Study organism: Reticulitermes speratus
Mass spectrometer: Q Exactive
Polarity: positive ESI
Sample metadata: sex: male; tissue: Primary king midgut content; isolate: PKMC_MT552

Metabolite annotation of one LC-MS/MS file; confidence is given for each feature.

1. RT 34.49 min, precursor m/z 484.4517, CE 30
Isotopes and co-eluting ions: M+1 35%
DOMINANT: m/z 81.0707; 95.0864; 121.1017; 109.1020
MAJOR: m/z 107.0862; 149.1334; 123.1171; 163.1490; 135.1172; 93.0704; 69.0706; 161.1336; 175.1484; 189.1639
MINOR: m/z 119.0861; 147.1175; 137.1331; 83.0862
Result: The ion is C33H58NO+.
Annotated peaks: 189.1639 C14H21+ | 175.1484 C13H19+ | 163.1490 C12H19+ | 161.1336 C12H17+ | 149.1334 C11H17+ | 147.1175 C11H15+ | 137.1331 C10H17+ | 135.1172 C10H15+ | 123.1171 C9H15+ | 121.1017 C9H13+ | 119.0861 C9H11+ | 109.1020 C8H13+ | 107.0862 C8H11+ | 95.0864 C7H11+ | 93.0704 C7H9+ | 83.0862 C6H11+ | 81.0707 C6H9+ | 69.0706 C5H9+

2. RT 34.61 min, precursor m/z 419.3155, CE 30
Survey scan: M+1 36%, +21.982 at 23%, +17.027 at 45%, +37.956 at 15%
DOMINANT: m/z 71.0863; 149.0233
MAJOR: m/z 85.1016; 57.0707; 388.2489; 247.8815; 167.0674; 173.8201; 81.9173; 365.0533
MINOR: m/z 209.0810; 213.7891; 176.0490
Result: Likely formula C26H42O4 ([M+H]+, ion C26H43O4+). Class: Benzene and substituted derivatives.
Annotated peaks: 209.0810 C11H13O4+ | 149.0233 C8H5O3+ | 85.1016 C6H13+ | 71.0863 C5H11+ | 57.0707 C4H9+
Candidates for C26H42O4 [M+H]+, with the chance of each: Diisononyl phthalate, CC(C)CCCCCCOC(=O)c1ccccc1C(=O)OCCCCCCC(C)C 30% | 2-O-pentadecyl 1-O-propyl benzene-1,2-dicarboxylate, CCCCCCCCCCCCCCCOC(=O)c1ccccc1C(=O)OCCC 8% | Bis(3,5,5-trimethylhexyl) phthalate, CC(CCOC(=O)c1ccccc1C(=O)OCCC(C)CC(C)(C)C)CC(C)(C)C 5% | Dinonyl phthalate, CCCCCCCCCOC(=O)c1ccccc1C(=O)OCCCCCCCCC 4% | none of these 53%

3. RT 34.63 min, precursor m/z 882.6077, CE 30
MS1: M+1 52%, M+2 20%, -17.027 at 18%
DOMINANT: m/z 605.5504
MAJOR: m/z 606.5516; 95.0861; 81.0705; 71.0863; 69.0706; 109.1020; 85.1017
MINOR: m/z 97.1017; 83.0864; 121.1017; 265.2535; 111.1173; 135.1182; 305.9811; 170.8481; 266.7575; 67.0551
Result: Fragments are those of a phosphatidylinositol. Mass fits PI 36:1, C45H85O13P, as [M+NH4]+. Sum composition; the individual chains are not resolved.
Annotated peaks: 605.5504 C39H73O4+ | 265.2535 C18H33O+ | 121.1017 C9H13+ | 111.1173 C8H15+ | 109.1020 C8H13+ | 97.1017 C7H13+ | 95.0861 C7H11+ | 85.1017 C6H13+ | 83.0864 C6H11+ | 81.0705 C6H9+ | 71.0863 C5H11+ | 69.0706 C5H9+ | 67.0551 C5H7+

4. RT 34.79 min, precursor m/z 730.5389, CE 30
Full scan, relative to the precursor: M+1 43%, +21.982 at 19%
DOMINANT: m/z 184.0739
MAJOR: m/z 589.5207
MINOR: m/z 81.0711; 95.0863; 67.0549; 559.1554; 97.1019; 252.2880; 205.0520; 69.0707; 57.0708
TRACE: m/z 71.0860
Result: The ion is C40H77NO8P+.
Annotated peaks: 589.5207 C38H69O4+ | 184.0739 C5H15NO4P+ | 97.1019 C7H13+ | 95.0863 C7H11+ | 69.0707 C5H9+ | 67.0549 C5H7+ | 57.0708 C4H9+

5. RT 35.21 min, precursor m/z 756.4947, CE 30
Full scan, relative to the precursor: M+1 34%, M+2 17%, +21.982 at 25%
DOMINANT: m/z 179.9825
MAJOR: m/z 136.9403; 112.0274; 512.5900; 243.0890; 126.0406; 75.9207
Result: Lipid PE 34:1 (C39H76NO8P, [M+K]+); chains and positions are not fixed. This ion alone may not settle the call.
Annotated peaks: 243.0890 C14H13NO3+• | 179.9825 C2H8KNO4P+ | 126.0406 C2H8NO5+

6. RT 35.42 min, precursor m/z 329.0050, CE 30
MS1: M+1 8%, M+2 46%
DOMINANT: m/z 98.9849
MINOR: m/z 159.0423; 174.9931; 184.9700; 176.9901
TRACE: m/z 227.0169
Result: No confident match or formula.

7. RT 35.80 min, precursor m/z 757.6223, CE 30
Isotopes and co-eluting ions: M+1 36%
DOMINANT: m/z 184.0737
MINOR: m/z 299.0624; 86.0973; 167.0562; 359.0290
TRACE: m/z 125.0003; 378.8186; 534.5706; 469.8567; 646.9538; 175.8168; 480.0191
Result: sphingomyelin; SM 38:2;O2; C43H85N2O6P; [M+H]+.
Annotated peaks: 184.0737 C5H15NO4P+ | 86.0973 C5H12N+

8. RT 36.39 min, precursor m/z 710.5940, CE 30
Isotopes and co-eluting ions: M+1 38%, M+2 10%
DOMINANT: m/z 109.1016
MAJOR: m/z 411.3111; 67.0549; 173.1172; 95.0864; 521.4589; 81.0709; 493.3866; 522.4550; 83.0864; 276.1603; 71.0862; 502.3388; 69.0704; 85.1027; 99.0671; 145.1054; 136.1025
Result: The ion is C42H80NO7+.
Annotated peaks: 521.4589 C33H61O4+ | 411.3111 C24H43O5+ | 276.1603 C16H22NO3+ | 173.1172 C9H17O3+ | 109.1016 C8H13+ | 95.0864 C7H11+ | 83.0864 C6H11+ | 81.0709 C6H9+ | 71.0862 C5H11+ | 69.0704 C5H9+ | 67.0549 C5H7+

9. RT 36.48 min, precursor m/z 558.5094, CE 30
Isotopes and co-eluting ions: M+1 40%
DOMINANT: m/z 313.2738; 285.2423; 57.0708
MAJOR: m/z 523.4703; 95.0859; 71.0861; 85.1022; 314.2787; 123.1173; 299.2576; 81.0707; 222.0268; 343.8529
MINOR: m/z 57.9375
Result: Likely formula C33H64O5 ([M+NH4]+, ion C33H68NO5+).
Annotated peaks: 313.2738 C19H37O3+ | 285.2423 C17H33O3+ | 123.1173 C9H15+ | 95.0859 C7H11+ | 85.1022 C6H13+ | 81.0707 C6H9+ | 71.0861 C5H11+ | 57.0708 C4H9+

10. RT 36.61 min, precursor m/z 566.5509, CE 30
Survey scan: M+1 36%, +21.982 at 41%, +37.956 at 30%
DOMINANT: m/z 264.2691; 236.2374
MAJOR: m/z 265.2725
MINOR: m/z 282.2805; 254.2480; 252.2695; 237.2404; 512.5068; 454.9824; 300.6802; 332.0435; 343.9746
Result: Level 3: Cer 36:1;O2 | C36H71NO3 | [M+H]+. Only the total of carbons and double bonds is known.
Annotated peaks: 282.2805 C18H36NO+ | 264.2691 C18H34N+ | 254.2480 C16H32NO+ | 252.2695 C17H34N+ | 236.2374 C16H30N+

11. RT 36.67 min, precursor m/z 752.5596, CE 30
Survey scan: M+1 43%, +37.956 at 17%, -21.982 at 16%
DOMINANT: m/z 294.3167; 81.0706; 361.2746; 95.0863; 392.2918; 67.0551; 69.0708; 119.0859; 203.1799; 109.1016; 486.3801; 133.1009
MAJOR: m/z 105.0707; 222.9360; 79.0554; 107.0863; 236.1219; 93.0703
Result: The ion is C43H79NO7P+.
Annotated peaks: 361.2746 C23H37O3+ | 294.3167 C20H40N+ | 203.1799 C15H23+ | 133.1009 C10H13+ | 119.0859 C9H11+ | 109.1016 C8H13+ | 107.0863 C8H11+ | 105.0707 C8H9+ | 95.0863 C7H11+ | 93.0703 C7H9+ | 81.0706 C6H9+ | 79.0554 C6H7+ | 69.0708 C5H9+ | 67.0551 C5H7+

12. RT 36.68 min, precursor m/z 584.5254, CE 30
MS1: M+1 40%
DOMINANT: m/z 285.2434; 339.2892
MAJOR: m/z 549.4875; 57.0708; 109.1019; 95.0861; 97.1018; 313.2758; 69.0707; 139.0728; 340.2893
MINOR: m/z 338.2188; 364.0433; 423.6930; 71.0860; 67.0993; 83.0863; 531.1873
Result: Lipid: DG 14:0_18:1 (C35H66O5, [M+NH4]+).
Annotated peaks: 285.2434 C17H33O3+ | 109.1019 C8H13+ | 97.1018 C7H13+ | 95.0861 C7H11+ | 83.0863 C6H11+ | 71.0860 C5H11+ | 69.0707 C5H9+ | 57.0708 C4H9+

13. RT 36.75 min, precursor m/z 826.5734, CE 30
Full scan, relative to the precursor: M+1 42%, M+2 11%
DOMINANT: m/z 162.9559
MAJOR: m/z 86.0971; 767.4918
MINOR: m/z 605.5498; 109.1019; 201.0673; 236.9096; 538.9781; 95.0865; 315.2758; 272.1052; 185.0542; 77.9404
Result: Lipid PC 36:1 (C44H86NO8P, [M+K]+); chains and positions are not fixed. This ion alone may not settle the call.
Annotated peaks: 162.9559 C2H5KO4P+ | 109.1019 C8H13+ | 95.0865 C7H11+ | 86.0971 C5H12N+

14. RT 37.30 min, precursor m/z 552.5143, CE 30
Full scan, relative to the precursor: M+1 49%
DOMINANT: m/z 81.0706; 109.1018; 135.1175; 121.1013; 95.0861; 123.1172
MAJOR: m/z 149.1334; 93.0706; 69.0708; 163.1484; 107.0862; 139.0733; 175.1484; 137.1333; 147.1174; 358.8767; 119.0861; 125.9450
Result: The ion is C38H66NO+.
Annotated peaks: 175.1484 C13H19+ | 163.1484 C12H19+ | 149.1334 C11H17+ | 147.1174 C11H15+ | 137.1333 C10H17+ | 135.1175 C10H15+ | 123.1172 C9H15+ | 121.1013 C9H13+ | 119.0861 C9H11+ | 109.1018 C8H13+ | 107.0862 C8H11+ | 95.0861 C7H11+ | 93.0706 C7H9+ | 81.0706 C6H9+ | 69.0708 C5H9+

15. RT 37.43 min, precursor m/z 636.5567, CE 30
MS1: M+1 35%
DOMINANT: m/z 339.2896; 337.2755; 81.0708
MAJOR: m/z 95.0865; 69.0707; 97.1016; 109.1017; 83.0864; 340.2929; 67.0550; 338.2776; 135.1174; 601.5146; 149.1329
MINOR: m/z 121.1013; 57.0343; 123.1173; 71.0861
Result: Likely formula C39H70O5 ([M+NH4]+, ion C39H74NO5+). Class: Glycerolipids.
Annotated peaks: 339.2896 C21H39O3+ | 337.2755 C21H37O3+ | 149.1329 C11H17+ | 135.1174 C10H15+ | 123.1173 C9H15+ | 121.1013 C9H13+ | 109.1017 C8H13+ | 97.1016 C7H13+ | 95.0865 C7H11+ | 83.0864 C6H11+ | 81.0708 C6H9+ | 71.0861 C5H11+ | 69.0707 C5H9+ | 67.0550 C5H7+ | 57.0343 C3H5O+

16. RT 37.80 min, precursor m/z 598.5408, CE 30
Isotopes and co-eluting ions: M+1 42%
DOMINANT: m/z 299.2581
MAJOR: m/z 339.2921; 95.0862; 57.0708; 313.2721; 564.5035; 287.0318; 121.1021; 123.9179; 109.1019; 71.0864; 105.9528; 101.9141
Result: Likely formula C36H68O5 ([M+NH4]+, ion C36H72NO5+).
Annotated peaks: 299.2581 C18H35O3+ | 121.1021 C9H13+ | 109.1019 C8H13+ | 95.0862 C7H11+ | 71.0864 C5H11+ | 57.0708 C4H9+

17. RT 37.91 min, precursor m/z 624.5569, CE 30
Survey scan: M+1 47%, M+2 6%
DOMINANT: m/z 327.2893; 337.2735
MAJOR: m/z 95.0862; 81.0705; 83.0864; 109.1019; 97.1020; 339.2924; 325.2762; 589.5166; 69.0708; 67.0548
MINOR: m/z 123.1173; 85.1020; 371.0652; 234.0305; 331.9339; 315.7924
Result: The ion is C38H74NO5+.
Annotated peaks: 339.2924 C24H37N+• | 327.2893 C20H39O3+ | 123.1173 C9H15+ | 109.1019 C8H13+ | 97.1020 C7H13+ | 95.0862 C7H11+ | 85.1020 C6H13+ | 83.0864 C6H11+ | 81.0705 C6H9+ | 69.0708 C5H9+ | 67.0548 C5H7+

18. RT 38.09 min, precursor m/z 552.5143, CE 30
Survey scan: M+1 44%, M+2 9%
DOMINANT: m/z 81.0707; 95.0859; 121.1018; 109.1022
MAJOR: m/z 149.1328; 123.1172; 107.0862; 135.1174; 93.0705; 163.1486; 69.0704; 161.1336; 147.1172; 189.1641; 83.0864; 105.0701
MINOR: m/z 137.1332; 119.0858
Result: The ion is C38H66NO+.
Annotated peaks: 189.1641 C14H21+ | 163.1486 C12H19+ | 161.1336 C12H17+ | 149.1328 C11H17+ | 147.1172 C11H15+ | 137.1332 C10H17+ | 135.1174 C10H15+ | 123.1172 C9H15+ | 121.1018 C9H13+ | 119.0858 C9H11+ | 109.1022 C8H13+ | 107.0862 C8H11+ | 105.0701 C8H9+ | 95.0859 C7H11+ | 93.0705 C7H9+ | 83.0864 C6H11+ | 81.0707 C6H9+ | 69.0704 C5H9+

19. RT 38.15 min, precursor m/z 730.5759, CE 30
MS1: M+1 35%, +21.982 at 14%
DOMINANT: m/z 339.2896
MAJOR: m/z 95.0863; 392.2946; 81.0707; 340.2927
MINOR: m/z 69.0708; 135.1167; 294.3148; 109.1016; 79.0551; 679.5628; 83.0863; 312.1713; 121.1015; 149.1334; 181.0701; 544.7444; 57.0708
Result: The ion is C41H81NO7P+. Class: Glycerophospholipids.
Annotated peaks: 392.2946 C20H43NO4P+ | 339.2896 C21H39O3+ | 149.1334 C11H17+ | 135.1167 C10H15+ | 121.1015 C9H13+ | 109.1016 C8H13+ | 95.0863 C7H11+ | 83.0863 C6H11+ | 81.0707 C6H9+ | 79.0551 C6H7+ | 69.0708 C5H9+ | 57.0708 C4H9+

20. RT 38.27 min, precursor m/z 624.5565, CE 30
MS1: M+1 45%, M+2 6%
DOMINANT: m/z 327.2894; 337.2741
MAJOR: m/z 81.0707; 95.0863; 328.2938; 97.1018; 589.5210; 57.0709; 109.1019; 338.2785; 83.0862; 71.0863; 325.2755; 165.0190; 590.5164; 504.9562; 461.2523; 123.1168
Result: The ion is C38H74NO5+.
Annotated peaks: 590.5164 C37H68NO4+ | 589.5210 C38H69O4+ | 337.2741 C21H37O3+ | 327.2894 C20H39O3+ | 325.2755 C20H37O3+ | 123.1168 C9H15+ | 109.1019 C8H13+ | 97.1018 C7H13+ | 95.0863 C7H11+ | 83.0862 C6H11+ | 81.0707 C6H9+ | 71.0863 C5H11+ | 57.0709 C4H9+

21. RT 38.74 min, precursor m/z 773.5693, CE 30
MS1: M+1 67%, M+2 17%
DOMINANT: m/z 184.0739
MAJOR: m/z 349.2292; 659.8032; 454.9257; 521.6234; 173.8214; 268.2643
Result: Unknown.

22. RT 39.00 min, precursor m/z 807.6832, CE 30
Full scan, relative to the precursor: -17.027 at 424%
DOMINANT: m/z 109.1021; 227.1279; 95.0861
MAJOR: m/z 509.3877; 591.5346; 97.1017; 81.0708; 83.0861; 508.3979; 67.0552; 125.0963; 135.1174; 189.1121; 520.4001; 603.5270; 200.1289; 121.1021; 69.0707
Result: The ion is C48H91N2O7+. This ion alone may not settle the call.
Annotated peaks: 591.5346 C38H71O4+ | 520.4001 C31H54NO5+ | 227.1279 C12H19O4+ | 200.1289 C10H18NO3+ | 189.1121 C9H17O4+ | 135.1174 C10H15+ | 125.0963 C8H13O+ | 121.1021 C9H13+ | 109.1021 C8H13+ | 97.1017 C7H13+ | 95.0861 C7H11+ | 83.0861 C6H11+ | 81.0708 C6H9+ | 69.0707 C5H9+ | 67.0552 C5H7+

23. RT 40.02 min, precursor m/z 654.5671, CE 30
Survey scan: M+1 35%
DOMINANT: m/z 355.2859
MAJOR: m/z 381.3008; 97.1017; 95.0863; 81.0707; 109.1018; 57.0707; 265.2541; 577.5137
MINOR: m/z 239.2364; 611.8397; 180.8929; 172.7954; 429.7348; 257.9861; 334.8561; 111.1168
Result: Likely formula C39H72O6 ([M+NH4]+, ion C39H76NO6+).
Annotated peaks: 381.3008 C23H41O4+ | 355.2859 C21H39O4+ | 265.2541 C18H33O+ | 111.1168 C8H15+ | 109.1018 C8H13+ | 97.1017 C7H13+ | 95.0863 C7H11+ | 81.0707 C6H9+ | 57.0707 C4H9+

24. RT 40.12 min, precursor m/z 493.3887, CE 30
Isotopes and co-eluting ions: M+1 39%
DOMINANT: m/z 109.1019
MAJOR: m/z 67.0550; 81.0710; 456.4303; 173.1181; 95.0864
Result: The ion is C30H53O5+.
Annotated peaks: 173.1181 C9H17O3+ | 109.1019 C8H13+ | 95.0864 C7H11+ | 81.0710 C6H9+ | 67.0550 C5H7+

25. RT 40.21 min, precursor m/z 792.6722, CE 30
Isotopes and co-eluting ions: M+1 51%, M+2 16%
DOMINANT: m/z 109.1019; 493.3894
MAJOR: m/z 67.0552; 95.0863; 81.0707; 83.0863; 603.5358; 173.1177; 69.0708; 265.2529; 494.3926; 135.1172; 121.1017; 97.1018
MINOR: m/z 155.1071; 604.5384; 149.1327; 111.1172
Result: Best ion formula, uncertain: C48H90NO7+.
Annotated peaks: 603.5358 C39H71O4+ | 493.3894 C30H53O5+ | 265.2529 C18H33O+ | 173.1177 C9H17O3+ | 155.1071 C9H15O2+ | 149.1327 C11H17+ | 135.1172 C10H15+ | 121.1017 C9H13+ | 111.1172 C8H15+ | 109.1019 C8H13+ | 97.1018 C7H13+ | 95.0863 C7H11+ | 83.0863 C6H11+ | 81.0707 C6H9+ | 69.0708 C5H9+ | 67.0552 C5H7+

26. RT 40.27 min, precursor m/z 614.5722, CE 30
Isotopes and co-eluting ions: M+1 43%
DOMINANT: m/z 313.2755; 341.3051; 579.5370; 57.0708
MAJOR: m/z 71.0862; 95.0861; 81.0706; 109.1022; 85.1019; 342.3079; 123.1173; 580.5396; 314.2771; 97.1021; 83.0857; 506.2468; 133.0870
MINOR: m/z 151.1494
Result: [M+NH4]+ of DG 16:0_18:0, C37H72O5 (rule-based lipid annotation).
Annotated peaks: 579.5370 C37H71O4+ | 341.3051 C21H41O3+ | 313.2755 C19H37O3+ | 151.1494 C11H19+ | 123.1173 C9H15+ | 109.1022 C8H13+ | 97.1021 C7H13+ | 95.0861 C7H11+ | 85.1019 C6H13+ | 83.0857 C6H11+ | 81.0706 C6H9+ | 71.0862 C5H11+ | 57.0708 C4H9+

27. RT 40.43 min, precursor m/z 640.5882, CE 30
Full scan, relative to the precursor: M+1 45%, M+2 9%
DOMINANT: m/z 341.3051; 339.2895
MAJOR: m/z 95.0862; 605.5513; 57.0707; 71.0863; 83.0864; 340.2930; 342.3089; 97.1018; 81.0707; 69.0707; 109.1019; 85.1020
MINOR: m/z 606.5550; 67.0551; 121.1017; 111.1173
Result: Fragments are those of a diacylglycerol. Mass fits DG 18:0_18:1, C39H74O5, as [M+NH4]+. Chain lengths come from the fragments; sn-positions and double-bond positions are open.
Annotated peaks: 605.5513 C39H73O4+ | 341.3051 C21H41O3+ | 339.2895 C21H39O3+ | 121.1017 C9H13+ | 111.1173 C8H15+ | 109.1019 C8H13+ | 97.1018 C7H13+ | 95.0862 C7H11+ | 85.1020 C6H13+ | 83.0864 C6H11+ | 81.0707 C6H9+ | 71.0863 C5H11+ | 69.0707 C5H9+ | 67.0551 C5H7+ | 57.0707 C4H9+

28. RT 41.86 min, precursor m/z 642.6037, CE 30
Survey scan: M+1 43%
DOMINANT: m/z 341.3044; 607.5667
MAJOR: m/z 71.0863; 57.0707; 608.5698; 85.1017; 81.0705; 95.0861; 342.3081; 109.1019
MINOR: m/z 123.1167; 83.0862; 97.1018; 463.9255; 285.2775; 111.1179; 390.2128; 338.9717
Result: Level 3: DG 18:0_18:0 | C39H76O5 | [M+NH4]+.
Annotated peaks: 607.5667 C39H75O4+ | 123.1167 C9H15+ | 111.1179 C8H15+ | 109.1019 C8H13+ | 97.1018 C7H13+ | 95.0861 C7H11+ | 85.1017 C6H13+ | 83.0862 C6H11+ | 81.0705 C6H9+ | 71.0863 C5H11+ | 57.0707 C4H9+

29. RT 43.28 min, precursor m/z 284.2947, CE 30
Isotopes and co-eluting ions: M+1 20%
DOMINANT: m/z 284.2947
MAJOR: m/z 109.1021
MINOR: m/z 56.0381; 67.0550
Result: The ion is C18H38NO+.
Annotated peaks: 284.2947 C18H38NO+ (precursor) | 109.1021 C8H13+ | 67.0550 C5H7+
